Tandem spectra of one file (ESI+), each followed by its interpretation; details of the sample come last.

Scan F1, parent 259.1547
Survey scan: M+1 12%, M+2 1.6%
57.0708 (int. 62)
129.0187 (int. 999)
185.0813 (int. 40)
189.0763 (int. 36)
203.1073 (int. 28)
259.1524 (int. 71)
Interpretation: Likely formula C13H22O5 ([M+H]+, ion C13H23O5+). Class: Keto acids and derivatives. Retention 3.9 min. Energy setting: 27.5.
Possible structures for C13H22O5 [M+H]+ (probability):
- bis(2-methylpropyl) 3-oxopentanedioate, CC(C)COC(=O)CC(=O)CC(=O)OCC(C)C: 0.09
- dibutyl 3-oxopentanedioate, CCCCOC(=O)CC(=O)CC(=O)OCCCC: 0.08
- dibutyl 2-acetylpropanedioate, CCCCOC(=O)C(C(C)=O)C(=O)OCCCC: 0.06
- bis(2-methylpropyl) 2-acetylpropanedioate, CC(=O)C(C(=O)OCC(C)C)C(=O)OCC(C)C: 0.05
- other: 0.72
Peak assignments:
- 259.1524: precursor
- 185.0813: C9H13O4+
- 129.0187: C5H5O4+
- 57.0708: C4H9+

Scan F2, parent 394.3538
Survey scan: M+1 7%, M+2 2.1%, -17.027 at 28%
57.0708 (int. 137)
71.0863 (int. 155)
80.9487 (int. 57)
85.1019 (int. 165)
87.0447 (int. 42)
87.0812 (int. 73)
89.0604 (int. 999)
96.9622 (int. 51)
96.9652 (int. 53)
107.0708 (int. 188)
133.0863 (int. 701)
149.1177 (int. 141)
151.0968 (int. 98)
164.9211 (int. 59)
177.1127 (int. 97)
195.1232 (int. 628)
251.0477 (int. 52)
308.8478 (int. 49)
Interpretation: Likely formula C21H44O5 ([M+NH4]+, ion C21H48NO5+). Class: Organooxygen compounds. Retention 3.9 min. Energy setting: 27.5.
Possible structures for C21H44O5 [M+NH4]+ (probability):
- 2-[2-[2-(2-tridecoxyethoxy)ethoxy]ethoxy]ethanol, CCCCCCCCCCCCCOCCOCCOCCOCCO: 0.09
- 2-[2-[2-(2-tridecan-7-yloxyethoxy)ethoxy]ethoxy]ethanol, CCCCCCC(CCCCCC)OCCOCCOCCOCCO: 0.06
- CCCCCCCCCCCC(C)OCCOCCOCCOCCO (in silico): 0.04
- other: 0.81
Peak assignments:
- 195.1232: C8H19O5+
- 151.0968: C6H15O4+
- 149.1177: C7H17O3+
- 107.0708: C4H11O3+
- 87.0812: C5H11O+
- 87.0447: C4H7O2+
- 85.1019: C6H13+
- 71.0863: C5H11+
- 57.0708: C4H9+

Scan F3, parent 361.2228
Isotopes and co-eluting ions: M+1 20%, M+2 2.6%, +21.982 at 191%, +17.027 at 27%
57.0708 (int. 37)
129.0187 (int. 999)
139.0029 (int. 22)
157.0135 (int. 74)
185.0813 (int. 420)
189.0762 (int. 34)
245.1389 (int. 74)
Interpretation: C18H32O7, seen as [M+H]+. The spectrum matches Tributyl citrate, C(C)CCOC(=O)CC(O)(CC(=O)OCCCC)C(=O)OCCCC (MSI level 2). A positional isomer or stereoisomer could give the same spectrum. Class: Organic acids and derivatives / Carboxylic acids and derivatives. Retention 3.9 min. Energy setting: 27.5.
Peak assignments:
- 185.0813: C9H13O4+
- 157.0135: C6H5O5+
- 129.0187: C5H5O4+
- 57.0708: C4H9+ from *CCCC

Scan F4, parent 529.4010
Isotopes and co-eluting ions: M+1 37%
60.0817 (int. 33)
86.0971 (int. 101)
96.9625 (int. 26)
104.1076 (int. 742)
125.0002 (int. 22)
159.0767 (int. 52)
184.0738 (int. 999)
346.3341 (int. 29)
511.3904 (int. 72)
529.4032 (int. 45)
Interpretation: The ion is best explained as C32H53N2O4+. Retention 3.9 min. Energy setting: 27.5.
Peak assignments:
- 529.4032: precursor
- 511.3904: C32H51N2O3+
- 184.0738: C9H12O4+•
- 159.0767: C6H11N2O3+
- 104.1076: C5H14NO+
- 86.0971: C5H12N+

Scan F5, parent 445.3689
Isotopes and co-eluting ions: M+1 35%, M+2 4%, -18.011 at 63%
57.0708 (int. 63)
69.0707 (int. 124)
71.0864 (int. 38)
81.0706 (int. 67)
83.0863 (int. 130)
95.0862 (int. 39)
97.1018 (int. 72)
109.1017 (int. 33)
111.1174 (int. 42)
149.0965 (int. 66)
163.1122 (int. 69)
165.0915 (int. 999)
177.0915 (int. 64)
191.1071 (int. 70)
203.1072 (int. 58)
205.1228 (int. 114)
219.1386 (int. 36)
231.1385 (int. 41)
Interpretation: Composition C29H49O3+; not identified further. Class: Prenol lipids. Retention 4.0 min. Energy setting: 27.5.
Peak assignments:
- 231.1385: C15H19O2+
- 205.1228: C13H17O2+
- 203.1072: C13H15O2+
- 191.1071: C12H15O2+
- 177.0915: C11H13O2+
- 165.0915: C10H13O2+
- 163.1122: C11H15O+
- 149.0965: C10H13O+
- 111.1174: C8H15+
- 97.1018: C7H13+
- 83.0863: C6H11+
- 81.0706: C6H9+
- 69.0707: C5H9+
- 57.0708: C4H9+

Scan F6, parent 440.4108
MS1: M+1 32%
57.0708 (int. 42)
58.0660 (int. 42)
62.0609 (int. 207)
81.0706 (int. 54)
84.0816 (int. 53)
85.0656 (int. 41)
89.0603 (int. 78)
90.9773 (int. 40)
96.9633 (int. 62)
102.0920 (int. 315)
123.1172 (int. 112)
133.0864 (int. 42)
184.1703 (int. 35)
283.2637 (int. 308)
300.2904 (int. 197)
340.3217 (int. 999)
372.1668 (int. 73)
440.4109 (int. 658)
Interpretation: Ion formula probably C27H54NO3+. Retention 4.0 min. Energy setting: 27.5.
Peak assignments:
- 440.4109: precursor
- 340.3217: C21H42NO2+
- 300.2904: C18H38NO2+
- 283.2637: C18H35O2+
- 123.1172: C9H15+
- 102.0920: C5H12NO+
- 85.0656: C5H9O+
- 84.0816: C5H10N+
- 81.0706: C6H9+
- 62.0609: C2H8NO+
- 58.0660: C3H8N+
- 57.0708: C4H9+

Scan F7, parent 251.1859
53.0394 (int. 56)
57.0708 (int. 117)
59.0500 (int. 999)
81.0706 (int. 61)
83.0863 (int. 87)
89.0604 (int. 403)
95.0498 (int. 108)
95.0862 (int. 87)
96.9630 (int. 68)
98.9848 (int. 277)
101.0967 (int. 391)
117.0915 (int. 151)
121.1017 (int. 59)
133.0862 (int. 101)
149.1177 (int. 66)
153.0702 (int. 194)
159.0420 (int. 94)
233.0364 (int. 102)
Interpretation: Likely formula C12H26O5 ([M+H]+, ion C12H27O5+). Retention 4.0 min. Energy setting: 27.5.
Peak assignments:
- 149.1177: C7H17O3+
- 133.0862: C6H13O3+
- 121.1017: C9H13+
- 117.0915: C6H13O2+
- 101.0967: C6H13O+
- 95.0862: C7H11+
- 95.0498: C6H7O+
- 89.0604: C4H9O2+
- 83.0863: C6H11+
- 81.0706: C6H9+
- 59.0500: C3H7O+
- 57.0708: C4H9+
- 53.0394: C4H5+

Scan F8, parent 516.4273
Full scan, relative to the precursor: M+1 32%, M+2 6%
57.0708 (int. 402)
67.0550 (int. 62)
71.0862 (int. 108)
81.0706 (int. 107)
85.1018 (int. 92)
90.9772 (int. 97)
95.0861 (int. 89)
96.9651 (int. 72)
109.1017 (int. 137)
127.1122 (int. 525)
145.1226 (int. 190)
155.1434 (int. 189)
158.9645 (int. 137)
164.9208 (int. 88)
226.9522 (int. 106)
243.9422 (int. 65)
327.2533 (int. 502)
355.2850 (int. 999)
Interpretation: Likely formula C29H54O6 ([M+NH4]+, ion C29H58NO6+). Class: Glycerolipids. Retention 4.0 min. Energy setting: 27.5.
Peak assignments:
- 355.2850: C21H39O4+
- 327.2533: C19H35O4+
- 155.1434: C10H19O+
- 145.1226: C8H17O2+
- 127.1122: C8H15O+
- 109.1017: C8H13+
- 95.0861: C7H11+
- 85.1018: C6H13+
- 81.0706: C6H9+
- 71.0862: C5H11+
- 67.0550: C5H7+
- 57.0708: C4H9+

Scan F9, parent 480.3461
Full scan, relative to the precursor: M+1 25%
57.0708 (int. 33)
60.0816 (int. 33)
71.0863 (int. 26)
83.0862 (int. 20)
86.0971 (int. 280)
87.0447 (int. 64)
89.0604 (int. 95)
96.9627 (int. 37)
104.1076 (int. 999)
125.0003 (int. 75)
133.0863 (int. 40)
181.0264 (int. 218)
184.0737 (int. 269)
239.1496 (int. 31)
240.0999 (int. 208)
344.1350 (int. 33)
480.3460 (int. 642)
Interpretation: Likely formula C24H50NO6P ([M+H]+, ion C24H51NO6P+). Retention 4.0 min. Energy setting: 27.5.
Peak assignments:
- 480.3460: precursor
- 240.0999: C8H19NO5P+
- 184.0737: C5H15NO4P+
- 181.0264: C5H10O5P+
- 125.0003: C2H6O4P+
- 104.1076: C5H14NO+
- 87.0447: C4H7O2+
- 86.0971: C5H12N+

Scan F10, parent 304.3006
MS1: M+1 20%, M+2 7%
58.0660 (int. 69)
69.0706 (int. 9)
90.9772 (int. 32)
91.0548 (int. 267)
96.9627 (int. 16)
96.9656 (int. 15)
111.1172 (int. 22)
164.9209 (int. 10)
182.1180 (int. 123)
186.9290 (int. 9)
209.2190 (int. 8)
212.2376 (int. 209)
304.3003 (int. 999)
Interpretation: [M]+ of C21H38N: Benzododecinium, CCCCCCCCCCCC[N+](C)(C)Cc1ccccc1, or an isomer much like it. Class: Benzene and substituted derivatives. Retention 4.0 min. Energy setting: 27.5.
Possible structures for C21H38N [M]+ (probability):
- Benzododecinium, CCCCCCCCCCCC[N+](C)(C)Cc1ccccc1: 0.99
- other: 0.01
Peak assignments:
- 304.3003: precursor
- 212.2376: C14H30N+
- 111.1172: C8H15+
- 91.0548: C7H7+
- 58.0660: C3H8N+

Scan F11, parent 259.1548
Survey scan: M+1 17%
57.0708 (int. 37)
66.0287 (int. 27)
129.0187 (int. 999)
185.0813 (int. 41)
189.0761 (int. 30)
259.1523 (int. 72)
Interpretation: Likely formula C13H22O5 ([M+H]+, ion C13H23O5+). Class: Keto acids and derivatives. Retention 4.0 min. Energy setting: 27.5.
Possible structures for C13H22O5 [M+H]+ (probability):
- bis(2-methylpropyl) 3-oxopentanedioate, CC(C)COC(=O)CC(=O)CC(=O)OCC(C)C: 0.09
- dibutyl 3-oxopentanedioate, CCCCOC(=O)CC(=O)CC(=O)OCCCC: 0.08
- dibutyl 2-acetylpropanedioate, CCCCOC(=O)C(C(C)=O)C(=O)OCCCC: 0.06
- bis(2-methylpropyl) 2-acetylpropanedioate, CC(=O)C(C(=O)OCC(C)C)C(=O)OCC(C)C: 0.05
- other: 0.72
Peak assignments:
- 259.1523: precursor
- 185.0813: C9H13O4+
- 129.0187: C5H5O4+

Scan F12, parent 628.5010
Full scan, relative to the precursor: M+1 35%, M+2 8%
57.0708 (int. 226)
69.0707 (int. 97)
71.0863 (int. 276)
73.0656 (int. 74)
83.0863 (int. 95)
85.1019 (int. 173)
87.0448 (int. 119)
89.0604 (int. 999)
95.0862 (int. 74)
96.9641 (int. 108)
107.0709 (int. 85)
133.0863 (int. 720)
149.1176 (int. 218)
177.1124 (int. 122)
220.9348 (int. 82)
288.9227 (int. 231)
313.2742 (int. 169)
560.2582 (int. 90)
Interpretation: Likely formula C32H66O10 ([M+NH4]+, ion C32H70NO10+). Retention 4.1 min. Energy setting: 27.5.
Possible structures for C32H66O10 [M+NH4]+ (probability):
- CCCCCCCCCCCCCCOCCOCCOCCOCCOCCOCCOCCOCCOCCO: 0.46
- other: 0.54
Peak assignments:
- 313.2742: C19H37O3+
- 177.1124: C8H17O4+
- 149.1176: C7H17O3+
- 133.0863: C6H13O3+
- 107.0709: C4H11O3+
- 95.0862: C7H11+
- 89.0604: C4H9O2+
- 87.0448: C4H7O2+
- 85.1019: C6H13+
- 83.0863: C6H11+
- 73.0656: C4H9O+
- 71.0863: C5H11+
- 69.0707: C5H9+
- 57.0708: C4H9+

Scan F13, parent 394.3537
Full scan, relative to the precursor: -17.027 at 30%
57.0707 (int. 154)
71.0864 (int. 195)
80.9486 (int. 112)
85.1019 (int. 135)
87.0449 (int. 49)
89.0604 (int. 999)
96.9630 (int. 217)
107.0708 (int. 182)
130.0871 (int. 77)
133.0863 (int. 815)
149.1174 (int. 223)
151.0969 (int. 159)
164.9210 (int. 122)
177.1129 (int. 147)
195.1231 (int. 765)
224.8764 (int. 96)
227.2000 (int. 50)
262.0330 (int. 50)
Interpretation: Likely formula C21H44O5 ([M+NH4]+, ion C21H48NO5+). Class: Organooxygen compounds. Retention 4.1 min. Energy setting: 27.5.
Possible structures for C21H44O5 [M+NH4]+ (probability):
- 2-[2-[2-(2-tridecoxyethoxy)ethoxy]ethoxy]ethanol, CCCCCCCCCCCCCOCCOCCOCCOCCO: 0.09
- 2-[2-[2-(2-tridecan-7-yloxyethoxy)ethoxy]ethoxy]ethanol, CCCCCCC(CCCCCC)OCCOCCOCCOCCO: 0.06
- CCCCCCCCCCCC(C)OCCOCCOCCOCCO (in silico): 0.04
- other: 0.81
Peak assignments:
- 195.1231: C8H19O5+
- 151.0969: C6H15O4+
- 149.1174: C7H17O3+
- 107.0708: C4H11O3+
- 87.0449: C4H7O2+
- 85.1019: C6H13+
- 71.0864: C5H11+
- 57.0707: C4H9+

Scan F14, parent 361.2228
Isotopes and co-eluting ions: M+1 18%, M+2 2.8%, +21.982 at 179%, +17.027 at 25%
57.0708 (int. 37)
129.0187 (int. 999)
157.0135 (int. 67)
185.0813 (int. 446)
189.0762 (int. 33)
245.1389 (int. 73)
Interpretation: Neutral formula C18H32O7 ([M+H]+); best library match Tributyl citrate, SMILES CCCCOC(=O)CC(O)(CC(=O)OCCCC)C(=O)OCCCC. Belongs to Carboxylic acids and derivatives. Retention 4.1 min. Energy setting: 27.5.
Peak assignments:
- 185.0813: C9H13O4+
- 157.0135: C6H5O5+
- 129.0187: C5H5O4+
- 57.0708: C4H9+ from *CCCC

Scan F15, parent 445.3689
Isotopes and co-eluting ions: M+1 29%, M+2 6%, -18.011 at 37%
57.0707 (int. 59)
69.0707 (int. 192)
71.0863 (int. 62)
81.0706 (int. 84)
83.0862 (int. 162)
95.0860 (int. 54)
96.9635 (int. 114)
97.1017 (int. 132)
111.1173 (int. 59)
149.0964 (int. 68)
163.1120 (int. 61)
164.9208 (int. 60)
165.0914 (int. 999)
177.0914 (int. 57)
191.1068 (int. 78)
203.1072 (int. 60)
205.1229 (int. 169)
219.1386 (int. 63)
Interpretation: Composition C29H49O3+; not identified further. Class: Prenol lipids. Retention 4.1 min. Energy setting: 27.5.
Peak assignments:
- 219.1386: C14H19O2+
- 205.1229: C13H17O2+
- 203.1072: C13H15O2+
- 191.1068: C12H15O2+
- 177.0914: C11H13O2+
- 165.0914: C10H13O2+
- 163.1120: C11H15O+
- 149.0964: C10H13O+
- 111.1173: C8H15+
- 97.1017: C7H13+
- 95.0860: C7H11+
- 83.0862: C6H11+
- 81.0706: C6H9+
- 71.0863: C5H11+
- 69.0707: C5H9+
- 57.0707: C4H9+

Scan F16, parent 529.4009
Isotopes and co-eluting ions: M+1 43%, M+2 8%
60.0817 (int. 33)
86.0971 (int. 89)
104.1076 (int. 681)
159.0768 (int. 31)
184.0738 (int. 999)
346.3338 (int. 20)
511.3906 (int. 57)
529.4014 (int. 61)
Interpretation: Formula only (level 4): ion C32H53N2O4+; adduct uncertain. Retention 4.1 min. Energy setting: 27.5.
Peak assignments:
- 529.4014: precursor
- 511.3906: C32H51N2O3+
- 184.0738: C9H12O4+•
- 104.1076: C5H14NO+
- 86.0971: C5H12N+

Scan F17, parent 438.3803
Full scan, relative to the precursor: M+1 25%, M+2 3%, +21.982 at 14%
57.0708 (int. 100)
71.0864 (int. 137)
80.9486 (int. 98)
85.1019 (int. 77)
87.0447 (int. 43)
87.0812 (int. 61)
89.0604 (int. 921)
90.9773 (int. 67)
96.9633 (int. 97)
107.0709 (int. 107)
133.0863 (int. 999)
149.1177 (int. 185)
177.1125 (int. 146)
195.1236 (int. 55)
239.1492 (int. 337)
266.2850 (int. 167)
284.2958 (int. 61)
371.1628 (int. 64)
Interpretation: Likely formula C23H48O6 ([M+NH4]+, ion C23H52NO6+). Class: Organooxygen compounds. Retention 4.2 min. Energy setting: 27.5.
Possible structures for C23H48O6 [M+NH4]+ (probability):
- 2-[2-[2-[2-(2-tridecoxyethoxy)ethoxy]ethoxy]ethoxy]ethanol, CCCCCCCCCCCCCOCCOCCOCCOCCOCCO: 0.30
- CCCCCCCCCCCC(C)OCCOCCOCCOCCOCCO (in silico): 0.07
- other: 0.63
Peak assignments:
- 239.1492: C10H23O6+
- 195.1236: C8H19O5+
- 149.1177: C7H17O3+
- 107.0709: C4H11O3+
- 87.0812: C5H11O+
- 87.0447: C4H7O2+
- 85.1019: C6H13+
- 71.0864: C5H11+
- 57.0708: C4H9+

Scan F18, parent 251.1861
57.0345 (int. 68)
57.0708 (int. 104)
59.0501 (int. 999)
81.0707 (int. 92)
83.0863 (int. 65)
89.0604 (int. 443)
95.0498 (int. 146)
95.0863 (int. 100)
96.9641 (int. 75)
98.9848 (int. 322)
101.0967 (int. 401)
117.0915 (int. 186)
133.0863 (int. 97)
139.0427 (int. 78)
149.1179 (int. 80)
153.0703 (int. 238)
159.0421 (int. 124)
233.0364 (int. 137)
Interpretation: Likely formula C12H26O5 ([M+H]+, ion C12H27O5+). Retention 4.2 min. Energy setting: 27.5.
Peak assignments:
- 149.1179: C7H17O3+
- 133.0863: C6H13O3+
- 117.0915: C6H13O2+
- 101.0967: C6H13O+
- 95.0863: C7H11+
- 95.0498: C6H7O+
- 89.0604: C4H9O2+
- 83.0863: C6H11+
- 81.0707: C6H9+
- 59.0501: C3H7O+
- 57.0708: C4H9+
- 57.0345: C3H5O+

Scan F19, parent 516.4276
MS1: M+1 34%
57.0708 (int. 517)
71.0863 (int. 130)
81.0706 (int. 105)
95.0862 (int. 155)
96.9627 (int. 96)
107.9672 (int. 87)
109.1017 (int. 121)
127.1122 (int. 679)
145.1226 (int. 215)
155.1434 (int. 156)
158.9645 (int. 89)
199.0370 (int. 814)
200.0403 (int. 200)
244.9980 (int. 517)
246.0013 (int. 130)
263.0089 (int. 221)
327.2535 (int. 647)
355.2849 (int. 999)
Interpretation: Likely formula C29H54O6 ([M+NH4]+, ion C29H58NO6+). Retention 4.2 min. Energy setting: 27.5.
Peak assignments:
- 355.2849: C21H39O4+
- 327.2535: C19H35O4+
- 155.1434: C10H19O+
- 145.1226: C8H17O2+
- 127.1122: C8H15O+
- 109.1017: C8H13+
- 95.0862: C7H11+
- 81.0706: C6H9+
- 71.0863: C5H11+
- 57.0708: C4H9+

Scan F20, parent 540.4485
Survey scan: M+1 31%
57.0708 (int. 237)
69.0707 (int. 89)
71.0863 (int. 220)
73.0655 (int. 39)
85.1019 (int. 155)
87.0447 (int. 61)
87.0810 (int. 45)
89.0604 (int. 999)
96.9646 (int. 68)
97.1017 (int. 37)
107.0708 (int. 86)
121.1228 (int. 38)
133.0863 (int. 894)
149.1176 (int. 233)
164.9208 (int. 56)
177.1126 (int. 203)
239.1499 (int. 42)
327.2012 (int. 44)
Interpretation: Likely formula C28H58O8 ([M+NH4]+, ion C28H62NO8+). Class: Organooxygen compounds. Retention 4.2 min. Energy setting: 27.5.
Possible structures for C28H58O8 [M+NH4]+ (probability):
- CCCCCCCCCCCCCCOCCOCCOCCOCCOCCOCCOCCO: 0.59
- other: 0.41
Peak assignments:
- 239.1499: C10H23O6+
- 149.1176: C7H17O3+
- 107.0708: C4H11O3+
- 87.0810: C5H11O+
- 87.0447: C4H7O2+
- 85.1019: C6H13+
- 71.0863: C5H11+
- 69.0707: C5H9+
- 57.0708: C4H9+

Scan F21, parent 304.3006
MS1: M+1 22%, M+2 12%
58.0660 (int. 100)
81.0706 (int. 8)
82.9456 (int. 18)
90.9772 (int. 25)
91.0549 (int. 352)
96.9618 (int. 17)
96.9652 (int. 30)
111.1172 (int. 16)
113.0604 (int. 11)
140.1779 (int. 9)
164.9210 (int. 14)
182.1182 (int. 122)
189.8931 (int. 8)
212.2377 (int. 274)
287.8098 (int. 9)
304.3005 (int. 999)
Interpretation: [M]+ of C21H38N: Benzododecinium, CCCCCCCCCCCC[N+](C)(C)Cc1ccccc1, or an isomer much like it. Class: Benzene and substituted derivatives. Retention 4.2 min. Energy setting: 27.5.
Possible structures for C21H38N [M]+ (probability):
- Benzododecinium, CCCCCCCCCCCC[N+](C)(C)Cc1ccccc1: 0.98
- other: 0.02
Peak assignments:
- 304.3005: precursor
- 212.2377: C14H30N+
- 111.1172: C8H15+
- 91.0549: C7H7+
- 58.0660: C3H8N+

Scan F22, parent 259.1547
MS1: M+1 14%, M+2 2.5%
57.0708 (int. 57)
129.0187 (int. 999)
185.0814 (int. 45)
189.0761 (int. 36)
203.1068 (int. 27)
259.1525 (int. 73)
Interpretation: Likely formula C13H22O5 ([M+H]+, ion C13H23O5+). Class: Keto acids and derivatives. Retention 4.2 min. Energy setting: 27.5.
Possible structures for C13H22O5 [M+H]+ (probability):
- bis(2-methylpropyl) 3-oxopentanedioate, CC(C)COC(=O)CC(=O)CC(=O)OCC(C)C: 0.09
- dibutyl 3-oxopentanedioate, CCCCOC(=O)CC(=O)CC(=O)OCCCC: 0.08
- dibutyl 2-acetylpropanedioate, CCCCOC(=O)C(C(C)=O)C(=O)OCCCC: 0.06
- bis(2-methylpropyl) 2-acetylpropanedioate, CC(=O)C(C(=O)OCC(C)C)C(=O)OCC(C)C: 0.05
- other: 0.72
Peak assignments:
- 259.1525: precursor
- 185.0814: C9H13O4+
- 129.0187: C5H5O4+
- 57.0708: C4H9+

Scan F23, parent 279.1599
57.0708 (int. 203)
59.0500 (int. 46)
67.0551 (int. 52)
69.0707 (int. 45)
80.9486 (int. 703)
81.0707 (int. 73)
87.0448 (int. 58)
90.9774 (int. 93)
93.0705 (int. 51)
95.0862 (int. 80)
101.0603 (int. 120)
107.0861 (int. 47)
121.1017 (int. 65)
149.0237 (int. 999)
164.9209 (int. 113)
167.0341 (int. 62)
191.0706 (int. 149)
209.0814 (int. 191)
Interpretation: Likely formula C16H22O4 ([M+H]+, ion C16H23O4+). Class: Benzene and substituted derivatives. Retention 4.2 min. Energy setting: 27.5.
Possible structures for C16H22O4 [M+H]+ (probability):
- 2-O-pentan-2-yl 1-O-propyl benzene-1,2-dicarboxylate, CCCOC(=O)c1ccccc1C(=O)OC(C)CCC: 0.05
- Dibutyl phthalate, CCCCOC(=O)c1ccccc1C(=O)OCCCC: 0.04
- Diisobutyl phthalate, CC(C)COC(=O)c1ccccc1C(=O)OCC(C)C: 0.03
- other: 0.88
Peak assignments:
- 209.0814: C11H13O4+
- 191.0706: C11H11O3+
- 167.0341: C8H7O4+
- 149.0237: C8H5O3+
- 121.1017: C9H13+
- 107.0861: C8H11+
- 101.0603: C5H9O2+
- 95.0862: C7H11+
- 93.0705: C7H9+
- 87.0448: C4H7O2+
- 81.0707: C6H9+
- 69.0707: C5H9+
- 67.0551: C5H7+
- 59.0500: C3H7O+
- 57.0708: C4H9+

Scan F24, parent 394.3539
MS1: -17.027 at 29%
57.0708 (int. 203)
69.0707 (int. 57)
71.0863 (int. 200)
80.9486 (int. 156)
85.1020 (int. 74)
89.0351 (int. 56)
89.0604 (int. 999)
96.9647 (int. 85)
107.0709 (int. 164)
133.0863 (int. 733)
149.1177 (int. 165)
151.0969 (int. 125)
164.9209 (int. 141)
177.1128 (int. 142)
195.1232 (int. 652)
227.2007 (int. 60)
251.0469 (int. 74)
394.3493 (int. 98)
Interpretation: Likely formula C21H44O5 ([M+NH4]+, ion C21H48NO5+). Class: Organooxygen compounds. Retention 4.3 min. Energy setting: 27.5.
Possible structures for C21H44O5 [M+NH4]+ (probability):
- 2-[2-[2-(2-tridecoxyethoxy)ethoxy]ethoxy]ethanol, CCCCCCCCCCCCCOCCOCCOCCOCCO: 0.30
- 2-[2-[2-[2-(11-methyldodecoxy)ethoxy]ethoxy]ethoxy]ethanol, CC(C)CCCCCCCCCCOCCOCCOCCOCCO: 0.05
- other: 0.65
Peak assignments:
- 394.3493: precursor
- 195.1232: C8H19O5+
- 151.0969: C6H15O4+
- 149.1177: C7H17O3+
- 107.0709: C4H11O3+
- 85.1020: C6H13+
- 71.0863: C5H11+
- 69.0707: C5H9+
- 57.0708: C4H9+

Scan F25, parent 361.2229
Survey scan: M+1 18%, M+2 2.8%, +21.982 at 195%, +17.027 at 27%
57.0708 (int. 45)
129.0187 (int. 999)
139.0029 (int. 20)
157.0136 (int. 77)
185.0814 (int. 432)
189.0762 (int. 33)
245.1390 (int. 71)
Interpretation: Level 2: Tributyl citrate | C18H32O7 | [M+H]+ | CCCCOC(=O)CC(O)(CC(=O)OCCCC)C(=O)OCCCC. Compound class: Organic acids and derivatives > Carboxylic acids and derivatives. Retention 4.3 min. Energy setting: 27.5.
Peak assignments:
- 185.0814: C9H13O4+
- 157.0136: C6H5O5+
- 129.0187: C5H5O4+
- 57.0708: C4H9+ from *CCCC

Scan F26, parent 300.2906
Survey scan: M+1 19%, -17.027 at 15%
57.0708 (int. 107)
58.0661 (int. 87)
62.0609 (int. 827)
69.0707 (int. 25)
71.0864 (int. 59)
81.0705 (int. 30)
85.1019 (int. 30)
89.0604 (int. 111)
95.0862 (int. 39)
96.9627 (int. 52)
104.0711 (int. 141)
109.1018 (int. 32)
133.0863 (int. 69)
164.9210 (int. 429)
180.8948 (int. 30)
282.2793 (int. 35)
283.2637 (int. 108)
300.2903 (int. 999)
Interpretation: Level 3: NAE 16:0 | C18H37NO2 | [M+H]+. Branching and the place of the chain on the backbone are not determined. Retention 4.3 min. Energy setting: 27.5.
Peak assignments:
- 300.2903: precursor
- 283.2637: C18H35O2+
- 282.2793: C18H36NO+
- 104.0711: C4H10NO2+
- 95.0862: C7H11+
- 71.0864: C5H11+
- 62.0609: C2H8NO+
- 58.0661: C3H8N+
- 57.0708: C4H9+

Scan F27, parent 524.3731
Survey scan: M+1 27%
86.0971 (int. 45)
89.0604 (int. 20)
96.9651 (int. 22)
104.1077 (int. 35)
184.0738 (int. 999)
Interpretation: [M+H]+ of LPC 18:0, C26H54NO7P (rule-based lipid annotation). Branching and the place of the chain on the backbone are not determined. Retention 4.3 min. Energy setting: 27.5.
Peak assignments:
- 184.0738: C5H15NO4P+
- 86.0971: C5H12N+

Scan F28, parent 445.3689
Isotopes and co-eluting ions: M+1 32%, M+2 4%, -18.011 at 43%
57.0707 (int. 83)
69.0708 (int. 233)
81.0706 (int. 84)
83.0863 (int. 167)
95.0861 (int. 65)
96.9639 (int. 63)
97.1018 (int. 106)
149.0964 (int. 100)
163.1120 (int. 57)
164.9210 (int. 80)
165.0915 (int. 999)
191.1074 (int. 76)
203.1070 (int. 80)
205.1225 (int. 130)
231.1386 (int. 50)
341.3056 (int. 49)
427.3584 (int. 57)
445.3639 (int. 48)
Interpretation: Composition C29H49O3+; not identified further. Retention 4.3 min. Energy setting: 27.5.
Peak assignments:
- 445.3639: precursor
- 427.3584: C29H47O2+
- 341.3056: C21H41O3+
- 231.1386: C15H19O2+
- 205.1225: C13H17O2+
- 203.1070: C13H15O2+
- 191.1074: C12H15O2+
- 165.0915: C10H13O2+
- 163.1120: C11H15O+
- 149.0964: C10H13O+
- 97.1018: C7H13+
- 95.0861: C7H11+
- 83.0863: C6H11+
- 81.0706: C6H9+
- 69.0708: C5H9+
- 57.0707: C4H9+

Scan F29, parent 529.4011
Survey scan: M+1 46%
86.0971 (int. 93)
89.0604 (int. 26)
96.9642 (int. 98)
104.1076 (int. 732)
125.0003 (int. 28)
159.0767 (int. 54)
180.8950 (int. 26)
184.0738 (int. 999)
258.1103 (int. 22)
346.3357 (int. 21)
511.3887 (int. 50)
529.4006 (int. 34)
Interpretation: The ion is best explained as C32H53N2O4+. Retention 4.3 min. Energy setting: 27.5.
Peak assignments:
- 529.4006: precursor
- 184.0738: C9H12O4+•
- 159.0767: C6H11N2O3+
- 104.1076: C5H14NO+
- 86.0971: C5H12N+

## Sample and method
Organism or sample type: Homo sapiens
Instrument: Thermo Q Exactive Orbitrap
Extract: acetonitrile phase (polar lipids)
Material: adipose tissue
Clinical group: healthy
Run details: chromatography: Reversed phase; Thermo Accucore C18 (150 x 2.1mm,2.6um); extraction phase: ACN
Project: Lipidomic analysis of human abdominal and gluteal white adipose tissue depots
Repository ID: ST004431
